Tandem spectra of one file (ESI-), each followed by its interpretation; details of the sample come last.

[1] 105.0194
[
59.014=18 "C2H3O2- loss of CH2O2"
72.993=43 "C2HO3- loss of CH4O"
75.009=46 "C2H3O3- loss of CH2O"
105.019=100 "C3H5O4- (precursor)"
]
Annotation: The ion is C3H5O4-. (p = 1.00). Collision energy 27.5.

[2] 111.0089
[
55.019=4 "C3H3O- loss of C2O2"
56.980=3
67.019=56 "C4H3O- loss of CO2"
68.022=3
78.959=37
83.014=7 "C4H3O2- loss of CO"
85.004=5
85.029=4
111.009=100 "C5H3O3- (precursor)"
]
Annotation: Likely formula C5H4O3 ([M-H]-, ion C5H3O3-). (p = 0.98). Collision energy 27.5.
Chance of each structure for C5H4O3 [M-H]-: O=C1C=CC(=CO)O1 (in silico) (0.14) | 3-hydroxy-2H-pyran-2-one, O=c1occcc1O (0.08) | Citraconic anhydride, CC1=CC(=O)OC1=O (0.05) | something else (0.73)

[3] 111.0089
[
67.019=75 "C4H3O- loss of CO2"
78.959=50
83.014=8 "C4H3O2- loss of CO"
111.009=100 "C5H3O3- (precursor)"
]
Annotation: Likely formula C5H4O3 ([M-H]-, ion C5H3O3-). (p = 0.99). Collision energy 27.5.
Chance of each structure for C5H4O3 [M-H]-: O=C1C=CC(=CO)O1 (in silico) (0.14) | 3-hydroxy-2H-pyran-2-one, O=c1occcc1O (0.08) | Citraconic anhydride, CC1=CC(=O)OC1=O (0.05) | something else (0.73)

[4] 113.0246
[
55.019=11 "C3H3O- loss of C2H2O2"
57.034=32 "C3H5O- loss of C2O2"
68.996=18
69.035=5 "C4H5O- loss of CO2"
83.014=5 "C4H3O2- loss of CH2O"
84.022=16
85.030=100 "C4H5O2- loss of CO"
95.014=5 "C5H3O2- loss of H2O"
113.024=17 "C5H5O3- (precursor)"
]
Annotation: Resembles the [M-H]- spectrum of 1,2,4-benzenetriol (Oc1ccc(O)c(O)c1, m/z 125.0244); the precursor differs by -C. Ion C5H5O3-, neutral C5H6O3. The formula is firmer than the structure. Collision energy 27.5.

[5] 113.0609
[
55.019=8 "C3H3O- loss of C3H6O"
57.035=28 "C3H5O- loss of C3H4O"
67.019=4 "C4H3O- loss of C2H6O"
68.996=42
69.035=39 "C4H5O- loss of C2H4O"
71.014=6 "C3H3O2- loss of C3H6"
72.009=13
83.014=8 "C4H3O2- loss of C2H6"
84.022=18
85.030=100 "C4H5O2- loss of C2H4"
113.061=99 "C6H9O2- (precursor)"
]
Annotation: Likely formula C6H10O2 ([M-H]-, ion C6H9O2-). (p = 0.98). Collision energy 27.5.
Chance of each structure for C6H10O2 [M-H]-: Ethyl methacrylate, C=C(C)C(=O)OCC (0.44) | Ethyl crotonate, CC=CC(=O)OCC (0.10) | 2-Hexenoic acid, CCCC=CC(=O)O (0.09) | 3-ethoxy-2-methylprop-2-enal, CCOC=C(C)C=O (0.07) | something else (0.30)

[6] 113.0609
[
55.019=8 "C3H3O- loss of C3H6O"
57.035=29 "C3H5O- loss of C3H4O"
58.030=6
59.014=5 "C2H3O2- loss of C4H6"
67.019=6 "C4H3O- loss of C2H6O"
68.996=72
69.035=61 "C4H5O- loss of C2H4O"
71.014=6 "C3H3O2- loss of C3H6"
72.009=18
84.022=13
85.030=100 "C4H5O2- loss of C2H4"
113.061=45 "C6H9O2- (precursor)"
]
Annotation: Likely formula C6H10O2 ([M-H]-, ion C6H9O2-). (p = 0.97). Collision energy 27.5.
Chance of each structure for C6H10O2 [M-H]-: Ethyl methacrylate, C=C(C)C(=O)OCC (0.44) | Ethyl crotonate, CC=CC(=O)OCC (0.10) | 2-Hexenoic acid, CCCC=CC(=O)O (0.09) | 3-ethoxy-2-methylprop-2-enal, CCOC=C(C)C=O (0.07) | something else (0.30)

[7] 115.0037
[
70.035=7
71.014=100 "C3H3O2- loss of CO2"
115.004=15 "C4H3O4- (precursor)"
]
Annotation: Likely formula C4H4O4 ([M-H]-, ion C4H3O4-). (p = 0.99). Collision energy 27.5.
Chance of each structure for C4H4O4 [M-H]-: Fumaric acid, O=C(O)C=CC(=O)O (0.48) | 2-oxooxetane-3-carboxylic acid, O=C(O)C1COC1=O (0.09) | 2-methyl-3-oxooxirane-2-carboxylic acid, CC1(C(=O)O)OC1=O (0.05) | something else (0.38)

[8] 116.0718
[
73.029=100 "C3H5O2- loss of C2H5N"
99.009=8
99.926=10
116.072=61 "C5H10NO2- (precursor)"
]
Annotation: Likely formula C5H11NO2 ([M-H]-, ion C5H10NO2-). (p = 0.98). Collision energy 27.5.
Chance of each structure for C5H11NO2 [M-H]-: Amyl nitrite, CC(C)CCON=O (0.28) | something else (0.72)

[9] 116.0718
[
73.029=100 "C3H5O2- loss of C2H5N"
99.009=8
99.926=10
116.072=61 "C5H10NO2- (precursor)"
]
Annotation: Likely formula C5H11NO2 ([M-H]-, ion C5H10NO2-). (p = 0.98). Collision energy 27.5.
Chance of each structure for C5H11NO2 [M-H]-: Amyl nitrite, CC(C)CCON=O (0.28) | something else (0.72)

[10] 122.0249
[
61.988=8
66.035=17 "C4H4N- loss of C2O2"
67.030=12
68.014=3 "C3H2NO- loss of C3H2O"
78.035=6 "C5H4N- loss of CO2"
80.051=6
94.030=85 "C5H4NO- loss of CO"
95.014=33 "C5H3O2- loss of HCN"
122.025=100 "C6H4NO2- (precursor)"
]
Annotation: Likely formula C6H5NO2 ([M-H]-, ion C6H4NO2-). (p = 0.95). Collision energy 27.5.
Chance of each structure for C6H5NO2 [M-H]-: O=C1C=CC(=NO)C=C1 (0.34) | 2-hydroxy-4-iminocyclohexa-2,5-dien-1-one, N=C1C=CC(=O)C(O)=C1 (0.09) | nicotinic acid, O=C(O)c1cccnc1 (0.06) | 5-iminocyclohex-2-ene-1,4-dione, N=C1CC(=O)C=CC1=O (0.03) | something else (0.48)

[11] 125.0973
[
55.019=16 "C3H3O- loss of C5H10"
60.994=5
69.035=19 "C4H5O- loss of C4H8"
71.050=77 "C4H7O- loss of C4H6"
83.050=17 "C5H7O- loss of C3H6"
88.101=6
90.088=5
96.994=6
97.030=14
97.066=7 "C6H9O- loss of C2H4"
122.131=6
123.082=17
125.097=100 "C8H13O- (precursor)"
]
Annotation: Likely formula C8H14O ([M-H]-, ion C8H13O-). Likely class: Organooxygen compounds. (p = 0.98). Collision energy 27.5.
Chance of each structure for C8H14O [M-H]-: Oct-1-en-3-one, C=CC(=O)CCCCC (0.17) | Cyclooctanone, O=C1CCCCCCC1 (0.07) | octenal, CCCCCC=CC=O (0.05) | 2-Methylcycloheptanone, CC1CCCCCC1=O (0.05) | something else (0.66)

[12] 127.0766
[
55.019=5 "C3H3O- loss of C4H8O"
59.014=34 "C2H3O2- loss of C5H8"
71.014=8 "C3H3O2- loss of C4H8"
85.030=8 "C4H5O2- loss of C3H6"
86.024=8
127.077=100 "C7H11O2- (precursor)"
]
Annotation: Likely formula C7H12O2 ([M-H]-, ion C7H11O2-). (p = 0.96). Collision energy 27.5.
Chance of each structure for C7H12O2 [M-H]-: delta-heptenoic acid, CC=CCCCC(=O)O (0.07) | hepta-1,6-diene-4,4-diol, C=CCC(O)(O)CC=C (0.05) | 5-methyl-5-hexenoic acid, C=C(C)CCCC(=O)O (0.04) | something else (0.84)

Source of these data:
Study organism: Sagittaria trifolia
Mass spectrometer: Q Exactive
Study: Reference metabolome of Sagittaria trifolia, several tissues, redundant spectra removed
